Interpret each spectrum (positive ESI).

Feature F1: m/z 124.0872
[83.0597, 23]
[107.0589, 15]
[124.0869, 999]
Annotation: The ion is C6H10N3+. Estimated probability 1.00. RT = 770 s.
Assigned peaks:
  83.0597: C4H7N2+ (loss of C2H3N)
  107.0589: C6H7N2+ (loss of NH3)
  124.0869: precursor

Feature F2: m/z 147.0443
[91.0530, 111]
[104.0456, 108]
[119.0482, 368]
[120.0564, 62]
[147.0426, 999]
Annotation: The ion is C9H7O2+. Estimated probability 0.99. RT = 177 s.
Assigned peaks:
  91.0530: C7H7+ (loss of C2O2)
  119.0482: C8H7O+ (loss of CO)
  147.0426: precursor

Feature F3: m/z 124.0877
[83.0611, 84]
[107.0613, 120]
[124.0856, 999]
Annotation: The ion is C6H10N3+. Estimated probability 1.00. RT = 626 s.
Assigned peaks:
  83.0611: C4H7N2+ (loss of C2H3N)
  107.0613: C6H7N2+ (loss of NH3)
  124.0856: precursor

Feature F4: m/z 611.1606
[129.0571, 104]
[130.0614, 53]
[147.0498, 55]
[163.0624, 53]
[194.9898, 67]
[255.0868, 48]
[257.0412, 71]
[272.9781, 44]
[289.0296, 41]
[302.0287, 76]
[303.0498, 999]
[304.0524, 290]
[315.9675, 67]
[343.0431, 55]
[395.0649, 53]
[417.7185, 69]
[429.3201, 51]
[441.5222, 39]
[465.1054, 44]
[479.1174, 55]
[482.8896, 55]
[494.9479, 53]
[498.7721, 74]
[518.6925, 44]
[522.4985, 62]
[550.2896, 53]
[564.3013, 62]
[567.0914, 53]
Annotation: The ion is C27H31O16+. Likely class: Flavonoids. Estimated probability 1.00. RT = 139 s.
Assigned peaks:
  255.0868: C12H15O6+
  303.0498: C15H11O7+
  343.0431: C17H11O8+
  395.0649: C10H19O16+
  465.1054: C21H21O12+ (loss of C6H10O4)
  479.1174: C22H23O12+ (loss of C5H8O4)

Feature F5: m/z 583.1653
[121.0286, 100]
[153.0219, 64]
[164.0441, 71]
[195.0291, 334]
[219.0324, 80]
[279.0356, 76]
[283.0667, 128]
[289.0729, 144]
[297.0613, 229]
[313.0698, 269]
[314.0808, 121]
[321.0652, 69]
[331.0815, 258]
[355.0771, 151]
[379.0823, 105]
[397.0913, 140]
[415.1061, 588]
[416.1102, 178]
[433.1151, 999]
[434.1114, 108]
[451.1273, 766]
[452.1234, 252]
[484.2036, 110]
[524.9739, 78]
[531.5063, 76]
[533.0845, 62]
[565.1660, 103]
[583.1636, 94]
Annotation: Ion C26H31O15+, likely [M+H]+ of C26H30O15; structure open. Estimated probability 0.92. RT = 105 s.
Assigned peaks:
  121.0286: C7H5O2+
  195.0291: C9H7O5+
  219.0324: C4H11O10+
  279.0356: C9H11O10+
  283.0667: C9H15O10+
  297.0613: C13H13O8+
  313.0698: C17H13O6+
  321.0652: C8H17O13+
  331.0815: C17H15O7+
  415.1061: C14H23O14+ (loss of C12H8O)
  583.1636: precursor

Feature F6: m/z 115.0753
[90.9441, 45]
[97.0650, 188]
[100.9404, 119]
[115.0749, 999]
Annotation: Ion C6H11O2+, likely [M+H]+ of C6H10O2; structure open. Estimated probability 0.96. RT = 90 s.
Possible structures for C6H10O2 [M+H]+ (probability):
  0.31 Caprolactone, O=C1CCCCCO1
  0.04 5-Hexanolide, CC1CCCC(=O)O1
  0.04 Hexane-2,5-dione, CC(=O)CCC(C)=O
  0.03 Gamma-Caprolactone, CCC1CCC(=O)O1
  0.58 other
Assigned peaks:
  97.0650: C6H9O+ (loss of H2O)
  115.0749: precursor

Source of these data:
Organism or sample type: Citrus medica
Mass spectrometer: maXis 4G
Study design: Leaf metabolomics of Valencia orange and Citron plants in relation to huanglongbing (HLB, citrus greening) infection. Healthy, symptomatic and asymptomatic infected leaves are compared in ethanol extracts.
Material: leaf
Extract: ethanol
Strain: Citron
Study: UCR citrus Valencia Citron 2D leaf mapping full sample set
